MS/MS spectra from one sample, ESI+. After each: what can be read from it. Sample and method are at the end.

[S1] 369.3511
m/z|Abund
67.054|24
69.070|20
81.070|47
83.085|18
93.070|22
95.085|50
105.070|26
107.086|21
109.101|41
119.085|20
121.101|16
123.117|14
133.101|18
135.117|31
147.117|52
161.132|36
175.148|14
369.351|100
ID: The ion is C27H45+. Class: Steroids and steroid derivatives. RT = 0.0 min.
Assigned peaks: 67.054: C5H7+; 69.070: C5H9+; 81.070: C6H9+; 83.085: C6H11+; 93.070: C7H9+; 95.085: C7H11+; 105.070: C8H9+; 107.086: C8H11+; 109.101: C8H13+; 119.085: C9H11+; 121.101: C9H13+; 123.117: C9H15+; 133.101: C10H13+; 135.117: C10H15+; 147.117: C11H15+; 161.132: C12H17+; 175.148: C13H19+; 369.351: C27H45+ precursor

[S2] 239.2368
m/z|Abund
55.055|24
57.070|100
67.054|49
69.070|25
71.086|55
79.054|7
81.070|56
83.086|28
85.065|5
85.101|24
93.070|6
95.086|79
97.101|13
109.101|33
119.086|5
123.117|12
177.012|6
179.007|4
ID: The ion is C16H31O+. Class: Fatty Acyls. RT = 0.1 min.
Assigned peaks: 55.055: C4H7+; 57.070: C4H9+; 67.054: C5H7+; 69.070: C5H9+; 71.086: C5H11+; 79.054: C6H7+; 81.070: C6H9+; 83.086: C6H11+; 85.065: C5H9O+; 85.101: C6H13+; 93.070: C7H9+; 95.086: C7H11+; 97.101: C7H13+; 109.101: C8H13+; 123.117: C9H15+

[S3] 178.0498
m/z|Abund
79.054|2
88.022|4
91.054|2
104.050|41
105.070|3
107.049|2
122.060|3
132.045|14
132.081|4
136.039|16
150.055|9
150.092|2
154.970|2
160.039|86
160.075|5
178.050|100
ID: The ion is C9H8NO3+. RT = 0.1 min.
Assigned peaks: 104.050: C7H6N+; 132.045: C8H6NO+; 136.039: C7H6NO2+; 150.055: C8H8NO2+; 160.039: C9H6NO2+; 178.050: C9H8NO3+ precursor

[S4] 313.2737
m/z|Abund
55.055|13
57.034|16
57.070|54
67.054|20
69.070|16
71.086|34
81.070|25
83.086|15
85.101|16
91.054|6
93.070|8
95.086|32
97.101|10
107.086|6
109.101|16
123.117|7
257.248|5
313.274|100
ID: The ion is C19H37O3+. Class: Glycerolipids. RT = 0.1 min.
Assigned peaks: 55.055: C4H7+; 57.034: C3H5O+; 57.070: C4H9+; 67.054: C5H7+; 69.070: C5H9+; 71.086: C5H11+; 81.070: C6H9+; 83.086: C6H11+; 85.101: C6H13+; 91.054: C7H7+; 93.070: C7H9+; 95.086: C7H11+; 97.101: C7H13+; 107.086: C8H11+; 109.101: C8H13+; 123.117: C9H15+; 257.248: C16H33O2+; 313.274: C19H37O3+ precursor

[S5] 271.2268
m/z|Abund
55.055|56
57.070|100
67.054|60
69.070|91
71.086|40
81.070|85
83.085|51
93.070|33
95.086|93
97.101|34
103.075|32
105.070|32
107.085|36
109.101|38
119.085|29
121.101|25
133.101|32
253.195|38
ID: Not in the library, but it fragments like FA 18:2;O offset by -26.0157 = -C2H2. Formula C16H30O3, [M+H]+. Reads as C2H2 fewer. The scaffold is a hypothesis. RT = 0.1 min.
Assigned peaks: 55.055: C4H7+; 57.070: C4H9+; 67.054: C5H7+; 69.070: C5H9+; 71.086: C5H11+; 81.070: C6H9+; 83.085: C6H11+; 93.070: C7H9+; 95.086: C7H11+; 97.101: C7H13+; 105.070: C8H9+; 107.085: C8H11+; 109.101: C8H13+; 119.085: C9H11+; 121.101: C9H13+; 133.101: C10H13+

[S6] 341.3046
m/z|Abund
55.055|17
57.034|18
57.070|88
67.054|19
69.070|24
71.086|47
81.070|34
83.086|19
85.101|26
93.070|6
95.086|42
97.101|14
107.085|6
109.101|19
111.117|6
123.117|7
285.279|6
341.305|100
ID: The ion is C21H41O3+. Class: Glycerolipids. RT = 0.1 min.
Assigned peaks: 55.055: C4H7+; 57.034: C3H5O+; 57.070: C4H9+; 67.054: C5H7+; 69.070: C5H9+; 71.086: C5H11+; 81.070: C6H9+; 83.086: C6H11+; 85.101: C6H13+; 93.070: C7H9+; 95.086: C7H11+; 97.101: C7H13+; 107.085: C8H11+; 109.101: C8H13+; 111.117: C8H15+; 123.117: C9H15+; 285.279: C18H37O2+; 341.305: C21H41O3+ precursor

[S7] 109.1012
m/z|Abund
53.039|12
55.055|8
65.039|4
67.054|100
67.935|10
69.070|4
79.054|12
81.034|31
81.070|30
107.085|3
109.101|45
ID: The ion is C8H13+. Possibly formed in the source. RT = 0.2 min.
Assigned peaks: 53.039: C4H5+; 55.055: C4H7+; 67.054: C5H7+; 79.054: C6H7+; 81.070: C6H9+; 109.101: C8H13+ precursor

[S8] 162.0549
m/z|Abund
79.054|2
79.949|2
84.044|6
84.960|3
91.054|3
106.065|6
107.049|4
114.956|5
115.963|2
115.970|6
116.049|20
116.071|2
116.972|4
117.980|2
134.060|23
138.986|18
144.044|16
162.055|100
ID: The ion is C9H8NO2+. RT = 0.2 min.
Structure candidates for C9H7NO2 [M+H]+, most likely first: 7-Methylisatin, Cc1cccc2c1NC(=O)C2=O 0.05; Quinoline-4,8-diol, Oc1ccnc2c(O)cccc12 0.05; 3-hydroxy-1H-quinolin-2-one, O=c1[nH]c2ccccc2cc1O 0.03; quinoline-2,6-diol, Oc1ccc2nc(O)ccc2c1 0.03; other 0.84
Assigned peaks: 79.054: C6H7+; 91.054: C7H7+; 106.065: C7H8N+; 107.049: C7H7O+; 116.049: C8H6N+; 134.060: C8H8NO+; 144.044: C9H6NO+; 162.055: C9H8NO2+ precursor

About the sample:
Acquired on: Q Exactive
Run type: blank
Method: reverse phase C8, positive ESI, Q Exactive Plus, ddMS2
Study: Mice GIMap Large-Intestine Positive
Accession: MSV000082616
